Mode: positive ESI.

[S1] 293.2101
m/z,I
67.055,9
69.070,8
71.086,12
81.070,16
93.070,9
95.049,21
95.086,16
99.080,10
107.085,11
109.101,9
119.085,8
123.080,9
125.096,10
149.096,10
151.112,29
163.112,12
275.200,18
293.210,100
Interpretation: The ion is C18H29O3+. Eluted at 3.9 min.
Annotated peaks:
- m/z 67.055 C5H7+
- m/z 69.070 C5H9+
- m/z 71.086 C5H11+
- m/z 81.070 C6H9+
- m/z 93.070 C7H9+
- m/z 95.049 C6H7O+
- m/z 95.086 C7H11+
- m/z 99.080 C6H11O+
- m/z 107.085 C8H11+
- m/z 109.101 C8H13+
- m/z 119.085 C9H11+
- m/z 125.096 C8H13O+
- m/z 149.096 C10H13O+
- m/z 151.112 C10H15O+
- m/z 163.112 C11H15O+
- m/z 275.200 C18H27O2+
- m/z 293.210 precursor

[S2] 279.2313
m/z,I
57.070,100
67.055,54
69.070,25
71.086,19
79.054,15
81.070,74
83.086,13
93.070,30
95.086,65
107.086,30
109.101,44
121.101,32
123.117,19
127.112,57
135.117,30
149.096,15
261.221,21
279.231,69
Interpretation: The ion is C18H31O2+. Eluted at 3.7 min.
Annotated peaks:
- m/z 57.070 C4H9+
- m/z 67.055 C5H7+
- m/z 69.070 C5H9+
- m/z 71.086 C5H11+
- m/z 79.054 C6H7+
- m/z 81.070 C6H9+
- m/z 83.086 C6H11+
- m/z 93.070 C7H9+
- m/z 95.086 C7H11+
- m/z 107.086 C8H11+
- m/z 109.101 C8H13+
- m/z 121.101 C9H13+
- m/z 123.117 C9H15+
- m/z 127.112 C8H15O+
- m/z 135.117 C10H15+
- m/z 149.096 C10H13O+
- m/z 261.221 C18H29O+
- m/z 279.231 precursor

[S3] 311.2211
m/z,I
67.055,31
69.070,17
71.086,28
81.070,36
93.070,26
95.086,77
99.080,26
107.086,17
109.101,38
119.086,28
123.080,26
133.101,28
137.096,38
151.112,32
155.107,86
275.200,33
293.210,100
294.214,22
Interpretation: The ion is C18H31O4+. Eluted at 3.8 min.
Annotated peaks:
- m/z 67.055 C5H7+
- m/z 69.070 C5H9+
- m/z 71.086 C5H11+
- m/z 81.070 C6H9+
- m/z 93.070 C7H9+
- m/z 95.086 C7H11+
- m/z 99.080 C6H11O+
- m/z 107.086 C8H11+
- m/z 109.101 C8H13+
- m/z 119.086 C9H11+
- m/z 133.101 C10H13+
- m/z 137.096 C9H13O+
- m/z 151.112 C10H15O+
- m/z 155.107 C9H15O2+
- m/z 275.200 C18H27O2+
- m/z 293.210 C18H29O3+

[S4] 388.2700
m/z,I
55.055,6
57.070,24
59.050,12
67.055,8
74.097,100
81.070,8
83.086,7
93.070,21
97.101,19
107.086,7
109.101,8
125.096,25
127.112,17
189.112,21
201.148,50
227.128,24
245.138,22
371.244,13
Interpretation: Ion formula probably C20H38NO6+. Eluted at 3.8 min.
Annotated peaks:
- m/z 55.055 C4H7+
- m/z 57.070 C4H9+
- m/z 59.050 C3H7O+
- m/z 67.055 C5H7+
- m/z 81.070 C6H9+
- m/z 83.086 C6H11+
- m/z 93.070 C7H9+
- m/z 97.101 C7H13+
- m/z 107.086 C8H11+
- m/z 109.101 C8H13+
- m/z 125.096 C8H13O+
- m/z 127.112 C8H15O+
- m/z 189.112 C9H17O4+
- m/z 201.148 C11H21O3+
- m/z 227.128 C12H19O4+
- m/z 245.138 C12H21O5+
- m/z 371.244 C20H35O6+

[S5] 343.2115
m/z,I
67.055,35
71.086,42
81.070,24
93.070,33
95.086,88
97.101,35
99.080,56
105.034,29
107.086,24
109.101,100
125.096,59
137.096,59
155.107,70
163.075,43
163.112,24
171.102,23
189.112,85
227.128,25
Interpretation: The ion is C18H31O6+. Eluted at 3.7 min.
Annotated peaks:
- m/z 67.055 C5H7+
- m/z 71.086 C5H11+
- m/z 81.070 C6H9+
- m/z 93.070 C7H9+
- m/z 95.086 C7H11+
- m/z 97.101 C7H13+
- m/z 99.080 C6H11O+
- m/z 105.034 C7H5O+
- m/z 107.086 C8H11+
- m/z 109.101 C8H13+
- m/z 125.096 C8H13O+
- m/z 137.096 C9H13O+
- m/z 155.107 C9H15O2+
- m/z 163.075 C10H11O2+
- m/z 163.112 C11H15O+
- m/z 171.102 C9H15O3+
- m/z 189.112 C9H17O4+
- m/z 227.128 C12H19O4+

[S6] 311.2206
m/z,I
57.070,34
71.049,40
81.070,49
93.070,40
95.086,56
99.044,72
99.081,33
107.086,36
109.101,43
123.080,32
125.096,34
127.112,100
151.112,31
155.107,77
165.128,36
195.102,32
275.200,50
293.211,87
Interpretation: The ion is C18H31O4+. Eluted at 3.6 min.
Annotated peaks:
- m/z 57.070 C4H9+
- m/z 71.049 C4H7O+
- m/z 81.070 C6H9+
- m/z 93.070 C7H9+
- m/z 95.086 C7H11+
- m/z 99.044 C5H7O2+
- m/z 99.081 C6H11O+
- m/z 107.086 C8H11+
- m/z 109.101 C8H13+
- m/z 125.096 C8H13O+
- m/z 127.112 C8H15O+
- m/z 151.112 C10H15O+
- m/z 155.107 C9H15O2+
- m/z 165.128 C11H17O+
- m/z 195.102 C11H15O3+
- m/z 275.200 C18H27O2+
- m/z 293.211 C18H29O3+

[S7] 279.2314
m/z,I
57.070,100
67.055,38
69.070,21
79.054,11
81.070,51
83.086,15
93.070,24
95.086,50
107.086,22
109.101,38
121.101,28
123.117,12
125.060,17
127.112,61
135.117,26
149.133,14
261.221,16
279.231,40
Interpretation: The ion is C18H31O2+. Eluted at 3.5 min.
Annotated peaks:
- m/z 57.070 C4H9+
- m/z 67.055 C5H7+
- m/z 69.070 C5H9+
- m/z 79.054 C6H7+
- m/z 81.070 C6H9+
- m/z 83.086 C6H11+
- m/z 93.070 C7H9+
- m/z 95.086 C7H11+
- m/z 107.086 C8H11+
- m/z 109.101 C8H13+
- m/z 121.101 C9H13+
- m/z 123.117 C9H15+
- m/z 125.060 C7H9O2+
- m/z 127.112 C8H15O+
- m/z 135.117 C10H15+
- m/z 149.133 C11H17+
- m/z 261.221 C18H29O+
- m/z 279.231 precursor

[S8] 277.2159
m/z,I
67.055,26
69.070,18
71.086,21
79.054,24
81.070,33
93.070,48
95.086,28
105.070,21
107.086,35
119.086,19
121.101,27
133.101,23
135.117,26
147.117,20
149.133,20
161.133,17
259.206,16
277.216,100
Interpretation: The ion is C18H29O2+. May be an in-source fragment. Eluted at 3.8 min.
Annotated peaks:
- m/z 67.055 C5H7+
- m/z 69.070 C5H9+
- m/z 71.086 C5H11+
- m/z 79.054 C6H7+
- m/z 81.070 C6H9+
- m/z 93.070 C7H9+
- m/z 95.086 C7H11+
- m/z 105.070 C8H9+
- m/z 107.086 C8H11+
- m/z 119.086 C9H11+
- m/z 121.101 C9H13+
- m/z 133.101 C10H13+
- m/z 135.117 C10H15+
- m/z 147.117 C11H15+
- m/z 149.133 C11H17+
- m/z 161.133 C12H17+
- m/z 259.206 C18H27O+
- m/z 277.216 precursor

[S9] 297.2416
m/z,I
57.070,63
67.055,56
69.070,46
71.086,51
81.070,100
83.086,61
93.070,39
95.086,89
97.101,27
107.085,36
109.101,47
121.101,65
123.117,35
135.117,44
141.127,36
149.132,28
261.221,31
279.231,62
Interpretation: The ion is C18H33O3+. Eluted at 4.0 min.
Annotated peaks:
- m/z 57.070 C4H9+
- m/z 67.055 C5H7+
- m/z 69.070 C5H9+
- m/z 71.086 C5H11+
- m/z 81.070 C6H9+
- m/z 83.086 C6H11+
- m/z 93.070 C7H9+
- m/z 95.086 C7H11+
- m/z 97.101 C7H13+
- m/z 107.085 C8H11+
- m/z 109.101 C8H13+
- m/z 121.101 C9H13+
- m/z 123.117 C9H15+
- m/z 135.117 C10H15+
- m/z 141.127 C9H17O+
- m/z 149.132 C11H17+
- m/z 261.221 C18H29O+
- m/z 279.231 C18H31O2+

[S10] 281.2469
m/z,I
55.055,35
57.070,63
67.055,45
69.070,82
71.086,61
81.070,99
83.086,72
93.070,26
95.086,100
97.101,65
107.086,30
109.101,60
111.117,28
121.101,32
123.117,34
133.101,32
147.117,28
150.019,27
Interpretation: The ion is C18H33O2+. Class: Fatty Acyls. Eluted at 4.0 min.
Annotated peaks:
- m/z 55.055 C4H7+
- m/z 57.070 C4H9+
- m/z 67.055 C5H7+
- m/z 69.070 C5H9+
- m/z 71.086 C5H11+
- m/z 81.070 C6H9+
- m/z 83.086 C6H11+
- m/z 93.070 C7H9+
- m/z 95.086 C7H11+
- m/z 97.101 C7H13+
- m/z 107.086 C8H11+
- m/z 109.101 C8H13+
- m/z 111.117 C8H15+
- m/z 121.101 C9H13+
- m/z 123.117 C9H15+
- m/z 133.101 C10H13+
- m/z 147.117 C11H15+

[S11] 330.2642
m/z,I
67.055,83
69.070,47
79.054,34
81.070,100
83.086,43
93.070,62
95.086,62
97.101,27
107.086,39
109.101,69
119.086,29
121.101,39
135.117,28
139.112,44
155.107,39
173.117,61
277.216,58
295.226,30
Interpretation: Ion C18H36NO4+, likely [M+NH4]+ of C18H32O4; structure open. Eluted at 3.7 min.
Annotated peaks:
- m/z 67.055 C5H7+
- m/z 69.070 C5H9+
- m/z 79.054 C6H7+
- m/z 81.070 C6H9+
- m/z 83.086 C6H11+
- m/z 93.070 C7H9+
- m/z 95.086 C7H11+
- m/z 97.101 C7H13+
- m/z 107.086 C8H11+
- m/z 109.101 C8H13+
- m/z 119.086 C9H11+
- m/z 121.101 C9H13+
- m/z 135.117 C10H15+
- m/z 139.112 C9H15O+
- m/z 155.107 C9H15O2+
- m/z 173.117 C9H17O3+
- m/z 277.216 C18H29O2+
- m/z 295.226 C18H31O3+

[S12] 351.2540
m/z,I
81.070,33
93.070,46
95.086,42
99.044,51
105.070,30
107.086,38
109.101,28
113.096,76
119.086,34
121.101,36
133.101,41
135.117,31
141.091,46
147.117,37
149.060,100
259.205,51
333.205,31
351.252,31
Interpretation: Ion C21H35O4+, likely [M+H]+ of C21H34O4; structure open. Eluted at 3.7 min.
Annotated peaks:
- m/z 81.070 C6H9+
- m/z 93.070 C7H9+
- m/z 95.086 C7H11+
- m/z 99.044 C5H7O2+
- m/z 105.070 C8H9+
- m/z 107.086 C8H11+
- m/z 109.101 C8H13+
- m/z 113.096 C7H13O+
- m/z 119.086 C9H11+
- m/z 121.101 C9H13+
- m/z 133.101 C10H13+
- m/z 135.117 C10H15+
- m/z 141.091 C8H13O2+
- m/z 147.117 C11H15+
- m/z 149.060 C9H9O2+
- m/z 259.205 C18H27O+
- m/z 351.252 precursor

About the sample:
Source: Homo sapiens
Acquired on: Q Exactive
Extract: ethanol-water (9:1)
Material: arm skin swab
Method: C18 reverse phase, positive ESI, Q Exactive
Time: day 6
